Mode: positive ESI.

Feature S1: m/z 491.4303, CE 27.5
m/z 57.0707 (478) [C4H9+] m/z 69.0706 (66) [C5H9+] m/z 71.0863 (363) [C5H11+] m/z 73.0654 (57) [C4H9O+] m/z 83.0862 (71) [C6H11+] m/z 85.1017 (246) [C6H13+] m/z 89.0602 (999) m/z 97.1018 (53) [C7H13+] m/z 130.0864 (278) m/z 133.0860 (485) m/z 177.1124 (86) m/z 239.1486 (117) [C10H23O6+]
Annotation: Ion formula C28H59O6+; adduct and structure open.

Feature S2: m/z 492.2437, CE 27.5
m/z 69.0343 (117) [C4H5O+] m/z 81.0341 (123) [C5H5O+] m/z 81.0705 (51) [C6H9+] m/z 85.0290 (804) [C4H5O2+] m/z 97.0288 (200) [C5H5O2+] m/z 99.0444 (396) [C5H7O2+] m/z 103.0393 (962) [C4H7O3+] m/z 109.0288 (142) [C6H5O2+] m/z 123.1169 (76) [C9H15+] m/z 127.0391 (999) [C6H7O3+] m/z 145.0495 (532) [C6H9O4+] m/z 151.1118 (135) [C10H15O+] m/z 163.0600 (513) [C6H11O5+] m/z 271.0820 (48) [C12H15O7+] m/z 289.0916 (47) [C12H17O8+] m/z 307.1019 (127)
Annotation: Likely formula C22H34O11 ([M+NH4]+, ion C22H38NO11+).

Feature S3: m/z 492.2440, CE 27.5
m/z 85.0290 (46) [C4H5O2+] m/z 95.0496 (999) [C6H7O+] m/z 103.0393 (54) [C4H7O3+] m/z 127.0390 (60) [C6H7O3+] m/z 151.1116 (60) [C10H15O+] m/z 163.0600 (48) [C6H11O5+]
Annotation: Likely formula C22H34O11 ([M+NH4]+, ion C22H38NO11+).

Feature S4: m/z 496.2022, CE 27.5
m/z 91.0547 (173) [C7H7+] m/z 119.0493 (93) [C8H7O+] m/z 137.0598 (999) [C8H9O2+] m/z 154.0863 (350) [C8H12NO2+]
Annotation: Level 4: C20H34NO13+.

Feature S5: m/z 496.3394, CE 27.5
m/z 60.0816 (188) [C3H10N+] m/z 71.0736 (83) m/z 86.0970 (524) [C5H12N+] m/z 104.1074 (999) [C5H14NO+] m/z 124.9999 (231) [C2H6O4P+] m/z 184.0733 (751) [C5H15NO4P+] m/z 478.3279 (46) m/z 496.3391 (187) [C24H51NO7P+ (precursor)]
Annotation: [M+H]+ of LPC 16:0, C24H50NO7P (rule-based lipid annotation). Branching and the place of the chain on the backbone are not determined.

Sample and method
Source given for the study: Marchantia polymorpha
Mass spectrometer: Q Exactive
Title: Reference metabolome of Marchantia polymorpha, several tissues, redundant spectra removed
